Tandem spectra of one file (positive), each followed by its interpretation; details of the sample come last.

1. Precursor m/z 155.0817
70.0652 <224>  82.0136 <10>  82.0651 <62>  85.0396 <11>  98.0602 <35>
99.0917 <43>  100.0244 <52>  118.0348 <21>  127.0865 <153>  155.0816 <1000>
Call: [M+H]+ of C7H10N2O2: Cyclo-prolylglycine, O=C1NCC(=O)N2CCCC12, or an isomer much like it. Eluted at 18 s.
Structure candidates for C7H10N2O2 [M+H]+, most likely first: Cyclo-prolylglycine, O=C1NCC(=O)N2CCCC12 (0.91); other (0.09)
Peak formulas, by exact mass: 155.0816 = C7H11N2O2+ precursor; 127.0865 = C6H11N2O+ (CO lost); 99.0917 = C5H11N2+ (C2O2 lost); 98.0602 = C5H8NO+ (C2H3NO lost); 85.0396 = C3H5N2O+ (C4H6O lost); 82.0651 = C5H8N+ (C2H3NO2 lost); 70.0652 = C4H8N+ (C3H3NO2 lost)

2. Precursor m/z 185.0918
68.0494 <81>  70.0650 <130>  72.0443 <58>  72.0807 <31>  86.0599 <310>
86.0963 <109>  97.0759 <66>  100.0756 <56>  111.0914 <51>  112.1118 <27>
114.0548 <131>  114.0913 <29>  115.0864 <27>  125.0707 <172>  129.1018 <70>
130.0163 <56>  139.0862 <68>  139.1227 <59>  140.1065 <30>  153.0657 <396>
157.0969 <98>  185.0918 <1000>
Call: Ion formula C8H13N2O3+; adduct and structure open. Eluted at 20 s.
Structure candidates for C8H12N2O3 [M+H]+, most likely first: S,R,R-cyclo(Ala, OHPro), CC1N=C(O)C2CC(O)CN2C1=O (0.11); other (0.89)
Peak formulas, by exact mass: 185.0918 = C8H13N2O3+ precursor; 157.0969 = C7H13N2O2+ (CO lost); 153.0657 = C7H9N2O2+ (CH4O lost); 139.0862 = C7H11N2O+ (CH2O2 lost); 129.1018 = C6H13N2O+ (C2O2 lost); 125.0707 = C6H9N2O+ (C2H4O2 lost); 115.0864 = C5H11N2O+ (C3H2O2 lost); 114.0913 = C6H12NO+ (C2HNO2 lost); 114.0548 = C5H8NO2+ (C3H5NO lost); 111.0914 = C6H11N2+ (C2H2O3 lost); 100.0756 = C5H10NO+ (C3H3NO2 lost); 97.0759 = C5H9N2+ (C3H4O3 lost); 86.0963 = C5H12N+ (C3HNO3 lost); 86.0599 = C4H8NO+ (C4H5NO2 lost); 72.0807 = C4H10N+; 72.0443 = C3H6NO+; 70.0650 = C4H8N+; 68.0494 = C4H6N+

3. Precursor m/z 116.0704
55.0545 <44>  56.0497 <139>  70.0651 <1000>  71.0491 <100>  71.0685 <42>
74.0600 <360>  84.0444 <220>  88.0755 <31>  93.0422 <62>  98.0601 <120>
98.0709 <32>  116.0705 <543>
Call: Ion formula C5H10NO2+; adduct and structure open. Possibly formed in the source. Eluted at 21 s.
Peak formulas, by exact mass: 116.0705 = C5H10NO2+ precursor; 98.0601 = C5H8NO+ (H2O lost); 84.0444 = C4H6NO+ (CH4O lost); 74.0600 = C3H8NO+ (C2H2O lost); 71.0491 = C4H7O+ (CH3NO lost); 70.0651 = C4H8N+ (CH2O2 lost); 56.0497 = C3H6N+ (C2H4O2 lost); 55.0545 = C4H7+ (CH3NO2 lost)

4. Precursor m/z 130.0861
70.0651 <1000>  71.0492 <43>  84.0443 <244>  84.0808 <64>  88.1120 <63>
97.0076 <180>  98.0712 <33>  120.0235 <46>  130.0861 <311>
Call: Ion formula C6H12NO2+; adduct and structure open. Eluted at 22 s.
Peak formulas, by exact mass: 130.0861 = C6H12NO2+ precursor; 84.0808 = C5H10N+ (CH2O2 lost); 84.0443 = C4H6NO+ (C2H6O lost); 71.0492 = C4H7O+ (C2H5NO lost); 70.0651 = C4H8N+ (C2H4O2 lost)

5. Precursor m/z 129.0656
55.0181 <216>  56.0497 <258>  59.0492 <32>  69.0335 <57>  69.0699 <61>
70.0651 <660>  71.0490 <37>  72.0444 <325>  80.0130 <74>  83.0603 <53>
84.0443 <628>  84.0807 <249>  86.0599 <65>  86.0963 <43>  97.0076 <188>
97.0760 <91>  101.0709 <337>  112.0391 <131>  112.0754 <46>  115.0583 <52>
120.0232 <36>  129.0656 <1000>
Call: Ion formula C5H9N2O2+; adduct and structure open. Eluted at 22 s.
Peak formulas, by exact mass: 129.0656 = C5H9N2O2+ precursor; 112.0391 = C5H6NO2+ (NH3 lost); 101.0709 = C4H9N2O+ (CO lost); 86.0599 = C4H8NO+ (HNCO lost); 84.0443 = C4H6NO+ (CH3NO lost); 83.0603 = C4H7N2+ (CH2O2 lost); 80.0130 = C4H2NO+ (CH7NO lost); 72.0444 = C3H6NO+ (C2H3NO lost); 71.0490 = C4H7O+ (CH2N2O lost); 70.0651 = C4H8N+ (CHNO2 lost); 69.0335 = C4H5O+ (CH4N2O lost); 59.0492 = C3H7O+ (C2H2N2O lost); 56.0497 = C3H6N+ (C2H3NO2 lost); 55.0181 = C3H3O+ (C2H6N2O lost)

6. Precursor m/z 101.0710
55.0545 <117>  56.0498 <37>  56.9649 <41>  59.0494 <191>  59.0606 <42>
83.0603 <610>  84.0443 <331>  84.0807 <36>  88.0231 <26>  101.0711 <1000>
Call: Ion formula C4H9N2O+; adduct and structure open. Eluted at 23 s.
Peak formulas, by exact mass: 101.0711 = C4H9N2O+ precursor; 84.0443 = C4H6NO+ (NH3 lost); 83.0603 = C4H7N2+ (H2O lost); 59.0606 = C2H7N2+ (C2H2O lost); 59.0494 = C3H7O+ (CH2N2 lost); 56.0498 = C3H6N+ (CH3NO lost)

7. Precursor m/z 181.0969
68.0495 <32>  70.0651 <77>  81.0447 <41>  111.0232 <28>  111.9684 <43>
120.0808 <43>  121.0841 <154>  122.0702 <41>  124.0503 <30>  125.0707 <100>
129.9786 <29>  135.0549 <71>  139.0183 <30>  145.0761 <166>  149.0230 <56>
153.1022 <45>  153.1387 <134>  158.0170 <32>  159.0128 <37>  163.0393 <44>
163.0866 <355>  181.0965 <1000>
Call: Ion formula C9H13N2O2+; adduct and structure open. Eluted at 23 s.
Peak formulas, by exact mass: 181.0965 = C9H13N2O2+ precursor; 163.0866 = C9H11N2O+ (H2O lost); 153.1022 = C8H13N2O+ (CO lost); 145.0761 = C9H9N2+ (2 H2O lost); 135.0549 = C7H7N2O+ (C2H6O lost); 125.0707 = C6H9N2O+ (C3H4O lost); 120.0808 = C8H10N+ (CH3NO2 lost); 81.0447 = C4H5N2+; 70.0651 = C4H8N+; 68.0495 = C4H6N+

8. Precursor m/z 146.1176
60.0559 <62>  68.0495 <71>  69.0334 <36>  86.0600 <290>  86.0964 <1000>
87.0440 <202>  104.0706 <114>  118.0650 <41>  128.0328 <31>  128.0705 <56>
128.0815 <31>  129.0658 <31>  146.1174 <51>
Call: Ion formula C7H16NO2+; adduct and structure open. Eluted at 23 s.
Peak formulas, by exact mass: 146.1174 = C7H16NO2+ precursor; 104.0706 = C4H10NO2+ (C3H6 lost); 87.0440 = C4H7O2+ (C3H9N lost); 86.0964 = C5H12N+ (C2H4O2 lost); 86.0600 = C4H8NO+ (C3H8O lost); 68.0495 = C4H6N+ (C3H10O2 lost)

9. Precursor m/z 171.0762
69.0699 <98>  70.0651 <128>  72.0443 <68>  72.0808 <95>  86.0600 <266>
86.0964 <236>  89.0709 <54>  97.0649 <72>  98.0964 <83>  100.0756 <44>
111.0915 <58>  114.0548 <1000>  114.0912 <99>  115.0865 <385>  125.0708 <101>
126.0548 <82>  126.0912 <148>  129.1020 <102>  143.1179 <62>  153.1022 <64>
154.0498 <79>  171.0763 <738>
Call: Ion formula C7H11N2O3+; adduct and structure open. Eluted at 24 s.
Peak formulas, by exact mass: 171.0763 = C7H11N2O3+ precursor; 154.0498 = C7H8NO3+ (NH3 lost); 126.0548 = C6H8NO2+ (CH3NO lost); 125.0708 = C6H9N2O+ (CH2O2 lost); 115.0865 = C5H11N2O+ (C2O2 lost); 114.0548 = C5H8NO2+ (C2H3NO lost); 100.0756 = C5H10NO+ (C2HNO2 lost); 97.0649 = C6H9O+ (CH2N2O2 lost); 89.0709 = C3H9N2O+ (C4H2O2 lost); 86.0600 = C4H8NO+ (C3H3NO2 lost); 72.0808 = C4H10N+ (C3HNO3 lost); 72.0443 = C3H6NO+ (C4H5NO2 lost); 70.0651 = C4H8N+; 69.0699 = C5H9+

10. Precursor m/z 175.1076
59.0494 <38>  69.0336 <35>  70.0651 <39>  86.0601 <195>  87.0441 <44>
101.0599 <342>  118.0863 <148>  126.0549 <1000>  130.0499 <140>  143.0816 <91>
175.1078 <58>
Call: Ion formula C7H15N2O3+; adduct and structure open. Eluted at 24 s.
Peak formulas, by exact mass: 175.1078 = C7H15N2O3+ precursor; 143.0816 = C6H11N2O2+ (CH4O lost); 130.0499 = C5H8NO3+ (C2H7N lost); 126.0549 = C6H8NO2+ (CH7NO lost); 118.0863 = C5H12NO2+ (C2H3NO lost); 101.0599 = C5H9O2+ (C2H6N2O lost); 87.0441 = C4H7O2+ (C3H8N2O lost); 86.0601 = C4H8NO+ (C3H7NO2 lost)

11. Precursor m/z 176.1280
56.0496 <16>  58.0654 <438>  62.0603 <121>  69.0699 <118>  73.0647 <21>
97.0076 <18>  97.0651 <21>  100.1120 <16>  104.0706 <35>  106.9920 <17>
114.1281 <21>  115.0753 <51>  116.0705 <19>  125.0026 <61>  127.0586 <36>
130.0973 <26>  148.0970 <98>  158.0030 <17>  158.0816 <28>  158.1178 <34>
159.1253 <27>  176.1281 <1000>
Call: Ion formula C8H18NO3+; adduct and structure open. Eluted at 25 s.
Structure candidates for C8H18NO3 [M]+, most likely first: C[N+](C)(O)CCCCCC(=O)O (in silico) (0.22); other (0.78)
Peak formulas, by exact mass: 176.1281 = C8H18NO3+ precursor; 158.1178 = C8H16NO2+ (H2O lost); 148.0970 = C6H14NO3+ (C2H4 lost); 116.0705 = C5H10NO2+ (C3H8O lost); 115.0753 = C6H11O2+ (C2H7NO lost); 114.1281 = C7H16N+ (CH2O3 lost); 104.0706 = C4H10NO2+ (C4H8O lost); 97.0651 = C6H9O+ (C2H9NO2 lost); 73.0647 = C4H9O+; 69.0699 = C5H9+; 62.0603 = C2H8NO+; 58.0654 = C3H8N+

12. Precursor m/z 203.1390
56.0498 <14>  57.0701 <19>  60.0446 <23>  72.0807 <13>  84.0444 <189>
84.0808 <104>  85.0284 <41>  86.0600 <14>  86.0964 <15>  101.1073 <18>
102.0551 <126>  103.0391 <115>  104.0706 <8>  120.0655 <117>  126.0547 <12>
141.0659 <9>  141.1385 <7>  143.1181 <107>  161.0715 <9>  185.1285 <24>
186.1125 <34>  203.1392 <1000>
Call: Likely formula C9H18N2O3 ([M+H]+, ion C9H19N2O3+). Eluted at 25 s.
Peak formulas, by exact mass: 203.1392 = C9H19N2O3+ precursor; 186.1125 = C9H16NO3+ (NH3 lost); 185.1285 = C9H17N2O2+ (H2O lost); 143.1181 = C7H15N2O+ (C2H4O2 lost); 141.0659 = C6H9N2O2+ (C3H10O lost); 126.0547 = C6H8NO2+ (C3H11NO lost); 120.0655 = C4H10NO3+ (C5H9N lost); 103.0391 = C4H7O3+; 102.0551 = C4H8NO2+; 101.1073 = C5H13N2+; 86.0964 = C5H12N+; 86.0600 = C4H8NO+; 85.0284 = C4H5O2+; 84.0808 = C5H10N+; 84.0444 = C4H6NO+; 72.0807 = C4H10N+; 60.0446 = C2H6NO+; 57.0701 = C4H9+; 56.0498 = C3H6N+

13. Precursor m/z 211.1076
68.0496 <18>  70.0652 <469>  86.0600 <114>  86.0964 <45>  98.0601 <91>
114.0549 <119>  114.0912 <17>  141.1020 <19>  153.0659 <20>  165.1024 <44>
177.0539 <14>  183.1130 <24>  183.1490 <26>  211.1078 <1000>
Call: Likely formula C10H14N2O3 ([M+H]+, ion C10H15N2O3+). Eluted at 26 s.
Structure candidates for C10H14N2O3 [M+H]+, most likely first: Cyclic-Pro-hyp, O=C1C2CC(O)CN2C(=O)C2CCCN12 (0.35); other (0.65)
Peak formulas, by exact mass: 211.1078 = C10H15N2O3+ precursor; 183.1130 = C9H15N2O2+ (CO lost); 165.1024 = C9H13N2O+ (CH2O2 lost); 153.0659 = C7H9N2O2+ (C3H6O lost); 114.0549 = C5H8NO2+ (C5H7NO lost); 98.0601 = C5H8NO+; 86.0964 = C5H12N+; 86.0600 = C4H8NO+; 70.0652 = C4H8N+

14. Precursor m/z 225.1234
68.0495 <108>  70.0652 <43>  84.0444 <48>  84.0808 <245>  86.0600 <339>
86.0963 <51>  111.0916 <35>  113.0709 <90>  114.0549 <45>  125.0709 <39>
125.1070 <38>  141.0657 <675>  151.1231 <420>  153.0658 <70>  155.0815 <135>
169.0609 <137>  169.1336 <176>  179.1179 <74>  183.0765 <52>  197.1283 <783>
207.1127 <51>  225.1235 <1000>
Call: Ion formula C11H17N2O3+; adduct and structure open. Class: Carboxylic acids and derivatives. Eluted at 27 s.
Peak formulas, by exact mass: 225.1235 = C11H17N2O3+ precursor; 207.1127 = C11H15N2O2+ (H2O lost); 197.1283 = C10H17N2O2+ (CO lost); 183.0765 = C8H11N2O3+ (C3H6 lost); 179.1179 = C10H15N2O+ (CH2O2 lost); 169.1336 = C9H17N2O+ (C2O2 lost); 169.0609 = C7H9N2O3+ (C4H8 lost); 155.0815 = C7H11N2O2+ (C4H6O lost); 153.0658 = C7H9N2O2+ (C4H8O lost); 151.1231 = C9H15N2+ (C2H2O3 lost); 141.0657 = C6H9N2O2+ (C5H8O lost); 125.1070 = C7H13N2+; 125.0709 = C6H9N2O+; 114.0549 = C5H8NO2+; 113.0709 = C5H9N2O+; 111.0916 = C6H11N2+; 86.0963 = C5H12N+; 86.0600 = C4H8NO+; 84.0808 = C5H10N+; 84.0444 = C4H6NO+; 70.0652 = C4H8N+; 68.0495 = C4H6N+

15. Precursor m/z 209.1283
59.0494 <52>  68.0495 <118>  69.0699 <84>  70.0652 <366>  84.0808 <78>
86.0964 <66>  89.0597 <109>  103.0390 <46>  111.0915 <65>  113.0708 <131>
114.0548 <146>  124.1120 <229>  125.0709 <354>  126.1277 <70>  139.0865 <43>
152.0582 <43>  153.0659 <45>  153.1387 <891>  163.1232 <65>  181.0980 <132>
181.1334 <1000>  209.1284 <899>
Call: Ion formula C11H17N2O2+; adduct and structure open. Eluted at 29 s.
Peak formulas, by exact mass: 209.1284 = C11H17N2O2+ precursor; 181.1334 = C10H17N2O+ (CO lost); 181.0980 = C9H13N2O2+ (C2H4 lost); 163.1232 = C10H15N2+ (CH2O2 lost); 153.1387 = C9H17N2+ (C2O2 lost); 153.0659 = C7H9N2O2+ (C4H8 lost); 139.0865 = C7H11N2O+ (C4H6O lost); 126.1277 = C8H16N+ (C3HNO2 lost); 125.0709 = C6H9N2O+ (C5H8O lost); 124.1120 = C8H14N+ (C3H3NO2 lost); 114.0548 = C5H8NO2+ (C6H9N lost); 113.0708 = C5H9N2O+ (C6H8O lost); 111.0915 = C6H11N2+ (C5H6O2 lost); 86.0964 = C5H12N+; 84.0808 = C5H10N+; 70.0652 = C4H8N+; 69.0699 = C5H9+; 68.0495 = C4H6N+; 59.0494 = C3H7O+

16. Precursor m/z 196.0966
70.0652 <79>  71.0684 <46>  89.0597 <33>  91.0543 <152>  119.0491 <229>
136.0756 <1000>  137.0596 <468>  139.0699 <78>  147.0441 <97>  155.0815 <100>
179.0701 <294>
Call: Level 3: C10H13NO3 | [M+H]+ | Tyrosine methyl ester or isomer | COC(=O)C(N)Cc1ccc(O)cc1. Eluted at 30 s.
Peak formulas, by exact mass: 179.0701 = C10H11O3+ (NH3 lost); 147.0441 = C9H7O2+ (CH7NO lost); 137.0596 = C8H9O2+ (C2H5NO lost); 136.0756 = C8H10NO+ (C2H4O2 lost); 119.0491 = C8H7O+ (C2H7NO2 lost); 91.0543 = C7H7+

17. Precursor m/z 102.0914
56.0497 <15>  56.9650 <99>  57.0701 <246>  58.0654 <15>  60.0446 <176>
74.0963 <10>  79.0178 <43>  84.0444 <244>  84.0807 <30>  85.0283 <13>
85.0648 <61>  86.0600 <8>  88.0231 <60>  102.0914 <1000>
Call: Ion formula C5H12NO+; adduct and structure open. Eluted at 32 s.
Peak formulas, by exact mass: 102.0914 = C5H12NO+ precursor; 85.0648 = C5H9O+ (NH3 lost); 84.0807 = C5H10N+ (H2O lost); 74.0963 = C4H12N+ (CO lost); 60.0446 = C2H6NO+ (C3H6 lost); 58.0654 = C3H8N+ (C2H4O lost); 57.0701 = C4H9+ (CH3NO lost); 56.0497 = C3H6N+ (C2H6O lost)

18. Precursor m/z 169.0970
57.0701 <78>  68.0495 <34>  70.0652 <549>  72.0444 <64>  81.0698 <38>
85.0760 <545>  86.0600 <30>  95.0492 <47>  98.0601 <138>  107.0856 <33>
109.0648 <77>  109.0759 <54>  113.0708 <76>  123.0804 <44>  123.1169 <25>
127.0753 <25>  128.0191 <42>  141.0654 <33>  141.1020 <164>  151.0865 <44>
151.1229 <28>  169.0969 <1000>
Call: Ion formula C8H13N2O2+; adduct and structure open. Eluted at 32 s.
Peak formulas, by exact mass: 169.0969 = C8H13N2O2+ precursor; 151.0865 = C8H11N2O+ (H2O lost); 141.1020 = C7H13N2O+ (CO lost); 141.0654 = C6H9N2O2+ (C2H4 lost); 127.0753 = C7H11O2+ (CH2N2 lost); 113.0708 = C5H9N2O+ (C3H4O lost); 109.0759 = C6H9N2+ (C2H4O2 lost); 109.0648 = C7H9O+ (CH4N2O lost); 98.0601 = C5H8NO+ (C3H5NO lost); 95.0492 = C6H7O+ (C2H6N2O lost); 86.0600 = C4H8NO+ (C4H5NO lost); 85.0760 = C4H9N2+ (C4H4O2 lost); 81.0698 = C6H9+ (C2H4N2O2 lost); 72.0444 = C3H6NO+ (C5H7NO lost); 70.0652 = C4H8N+ (C4H5NO2 lost); 68.0495 = C4H6N+; 57.0701 = C4H9+

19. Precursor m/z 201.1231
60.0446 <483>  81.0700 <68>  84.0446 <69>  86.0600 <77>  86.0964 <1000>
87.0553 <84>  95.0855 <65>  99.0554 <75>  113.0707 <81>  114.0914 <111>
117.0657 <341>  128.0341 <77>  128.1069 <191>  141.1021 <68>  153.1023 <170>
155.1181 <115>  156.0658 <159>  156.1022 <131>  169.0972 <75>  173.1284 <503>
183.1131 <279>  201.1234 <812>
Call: Likely formula C9H16N2O3 ([M+H]+, ion C9H17N2O3+). Eluted at 32 s.
Structure candidates, most likely first: CC(C)CC1N=C(O)C(CO)N=C1O as [M+H]+ (0.30); Cyclo-(Ile-Ser), CCC(C)C1NC(=O)C(CO)NC1=O as [M+H]+ (0.14); Serylleucine, CC(C)CC(NC(=O)C(N)CO)C(=O)O as [M+H-H2O]+ (0.05); other (0.51)
Peak formulas, by exact mass: 201.1234 = C9H17N2O3+ precursor; 183.1131 = C9H15N2O2+ (H2O lost); 173.1284 = C8H17N2O2+ (CO lost); 169.0972 = C8H13N2O2+ (CH4O lost); 156.1022 = C8H14NO2+ (CH3NO lost); 156.0658 = C7H10NO3+ (C2H7N lost); 155.1181 = C8H15N2O+ (CH2O2 lost); 153.1023 = C8H13N2O+ (CH4O2 lost); 141.1021 = C7H13N2O+ (C2H4O2 lost); 128.1069 = C7H14NO+ (C2H3NO2 lost); 128.0341 = C5H6NO3+ (C4H11N lost); 117.0657 = C4H9N2O2+ (C5H8O lost); 114.0914 = C6H12NO+ (C3H5NO2 lost); 113.0707 = C5H9N2O+ (C4H8O2 lost); 99.0554 = C4H7N2O+; 95.0855 = C7H11+; 87.0553 = C3H7N2O+; 86.0964 = C5H12N+; 86.0600 = C4H8NO+; 84.0446 = C4H6NO+; 81.0700 = C6H9+; 60.0446 = C2H6NO+

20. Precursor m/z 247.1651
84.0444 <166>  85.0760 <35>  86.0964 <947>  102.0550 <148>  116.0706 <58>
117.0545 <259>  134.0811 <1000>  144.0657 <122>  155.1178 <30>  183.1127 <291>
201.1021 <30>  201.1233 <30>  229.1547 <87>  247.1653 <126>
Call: Likely formula C11H22N2O4 ([M+H]+, ion C11H23N2O4+). Eluted at 33 s.
Structure candidates for C11H22N2O4 [M+H]+, most likely first: 4-[(2-amino-4-methylpentanoyl)amino]-3-methoxybutanoic acid, COC(CNC(=O)C(N)CC(C)C)CC(=O)O (0.11); COC(=O)CC(O)CNC(=O)C(N)CC(C)C (in silico) (0.04); other (0.85)
Peak formulas, by exact mass: 247.1653 = C11H23N2O4+ precursor; 229.1547 = C11H21N2O3+ (H2O lost); 183.1127 = C9H15N2O2+ (C2H8O2 lost); 144.0657 = C6H10NO3+; 134.0811 = C5H12NO3+; 117.0545 = C5H9O3+; 116.0706 = C5H10NO2+; 102.0550 = C4H8NO2+; 86.0964 = C5H12N+; 84.0444 = C4H6NO+

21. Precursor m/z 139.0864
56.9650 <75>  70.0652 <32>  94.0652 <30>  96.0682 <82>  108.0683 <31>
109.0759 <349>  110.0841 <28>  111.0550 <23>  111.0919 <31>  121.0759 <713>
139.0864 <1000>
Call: Likely formula C7H10N2O ([M+H]+, ion C7H11N2O+). Eluted at 33 s.
Structure candidates for C7H10N2O [M+H]+, most likely first: 2-(3-methylpyrazin-2-yl)ethanol, Cc1nccnc1CCO (0.30); 2-(6-methylpyrazin-2-yl)ethanol, Cc1cncc(CCO)n1 (0.21); 2-(5-methylpyrazin-2-yl)ethanol, Cc1cnc(CCO)cn1 (0.05); 3-(2-methyl-1H-imidazol-5-yl)prop-2-en-1-ol, Cc1ncc(C=CCO)[nH]1 (0.03); other (0.41)
Peak formulas, by exact mass: 139.0864 = C7H11N2O+ precursor; 121.0759 = C7H9N2+ (H2O lost); 111.0919 = C6H11N2+ (CO lost); 109.0759 = C6H9N2+ (CH2O lost); 94.0652 = C6H8N+ (CH3NO lost); 70.0652 = C4H8N+ (C3H3NO lost)

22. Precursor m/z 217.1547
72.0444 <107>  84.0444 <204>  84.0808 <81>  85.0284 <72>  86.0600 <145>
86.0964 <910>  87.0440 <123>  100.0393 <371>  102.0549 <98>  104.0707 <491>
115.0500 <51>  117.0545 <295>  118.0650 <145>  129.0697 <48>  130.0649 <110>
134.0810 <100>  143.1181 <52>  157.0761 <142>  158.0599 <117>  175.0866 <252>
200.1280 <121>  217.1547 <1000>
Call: Likely formula C10H20N2O3 ([M+H]+, ion C10H21N2O3+). Eluted at 33 s.
Structure candidates for C10H20N2O3 [M+H]+, most likely first: 4-[[(2S)-2-amino-4-methylpentanoyl]amino]butanoic acid, CC(C)CC(N)C(=O)NCCCC(=O)O (in silico) (0.14); other (0.86)
Peak formulas, by exact mass: 217.1547 = C10H21N2O3+ precursor; 200.1280 = C10H18NO3+ (NH3 lost); 143.1181 = C7H15N2O+ (C3H6O2 lost); 134.0810 = C5H12NO3+ (C5H9N lost); 118.0650 = C8H8N+ (C2H13NO3 lost); 117.0545 = C5H9O3+; 115.0500 = C4H7N2O2+; 104.0707 = C4H10NO2+; 102.0549 = C4H8NO2+; 100.0393 = C4H6NO2+; 87.0440 = C4H7O2+; 86.0964 = C5H12N+; 86.0600 = C4H8NO+; 85.0284 = C4H5O2+; 84.0808 = C5H10N+; 84.0444 = C4H6NO+; 72.0444 = C3H6NO+

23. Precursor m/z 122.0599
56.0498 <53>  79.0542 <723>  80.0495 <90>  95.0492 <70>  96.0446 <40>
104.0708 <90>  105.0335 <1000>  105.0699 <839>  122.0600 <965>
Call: Ion formula C7H8NO+; adduct and structure open. Class: Benzene and substituted derivatives. Eluted at 34 s.
Peak formulas, by exact mass: 122.0600 = C7H8NO+ precursor; 105.0335 = C7H5O+ (NH3 lost); 96.0446 = C5H6NO+ (C2H2 lost); 95.0492 = C6H7O+ (HCN lost); 80.0495 = C5H6N+ (C2H2O lost); 79.0542 = C6H7+ (HNCO lost); 56.0498 = C3H6N+ (C4H2O lost)

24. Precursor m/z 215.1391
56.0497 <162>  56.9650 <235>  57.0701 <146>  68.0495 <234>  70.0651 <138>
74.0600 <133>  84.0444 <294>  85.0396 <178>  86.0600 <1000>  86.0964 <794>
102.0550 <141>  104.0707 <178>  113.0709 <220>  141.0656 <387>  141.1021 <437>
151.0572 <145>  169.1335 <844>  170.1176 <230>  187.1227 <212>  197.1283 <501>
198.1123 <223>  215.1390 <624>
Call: Likely formula C10H18N2O3 ([M+H]+, ion C10H19N2O3+). Eluted at 35 s.
Structure candidates for C10H18N2O3 [M+H]+, most likely first: CC(C)CC1NC(=O)C(C(C)O)NC1=O (0.10); other (0.90)
Peak formulas, by exact mass: 215.1390 = C10H19N2O3+ precursor; 198.1123 = C10H16NO3+ (NH3 lost); 197.1283 = C10H17N2O2+ (H2O lost); 170.1176 = C9H16NO2+ (CH3NO lost); 169.1335 = C9H17N2O+ (CH2O2 lost); 141.1021 = C7H13N2O+ (C3H6O2 lost); 141.0656 = C6H9N2O2+ (C4H10O lost); 113.0709 = C5H9N2O+; 104.0707 = C4H10NO2+; 102.0550 = C4H8NO2+; 86.0964 = C5H12N+; 86.0600 = C4H8NO+; 85.0396 = C3H5N2O+; 84.0444 = C4H6NO+; 74.0600 = C3H8NO+; 70.0651 = C4H8N+; 68.0495 = C4H6N+; 57.0701 = C4H9+; 56.0497 = C3H6N+

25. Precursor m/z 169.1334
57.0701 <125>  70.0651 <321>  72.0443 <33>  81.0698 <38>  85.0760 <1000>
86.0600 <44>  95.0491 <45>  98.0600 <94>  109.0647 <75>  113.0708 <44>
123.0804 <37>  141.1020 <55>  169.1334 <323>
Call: Ion formula C9H17N2O+; adduct and structure open. Possibly an in-source product of scan 24. Eluted at 36 s.
Peak formulas, by exact mass: 169.1334 = C9H17N2O+ precursor; 141.1020 = C7H13N2O+ (C2H4 lost); 113.0708 = C5H9N2O+ (C4H8 lost); 109.0647 = C7H9O+ (C2H8N2 lost); 98.0600 = C5H8NO+ (C4H9N lost); 95.0491 = C6H7O+ (C3H10N2 lost); 86.0600 = C4H8NO+ (C5H9N lost); 85.0760 = C4H9N2+ (C5H8O lost); 70.0651 = C4H8N+ (C5H9NO lost); 57.0701 = C4H9+

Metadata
Source: Labrenzia alba
MS platform: Q Exactive Plus
Preparation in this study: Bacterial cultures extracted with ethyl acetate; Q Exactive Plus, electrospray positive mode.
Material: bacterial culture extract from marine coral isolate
Extract: ethyl acetate
Method: Q Exactive Plus, positive ESI
Dataset: 18 Bacterial Strains 03092020
Repository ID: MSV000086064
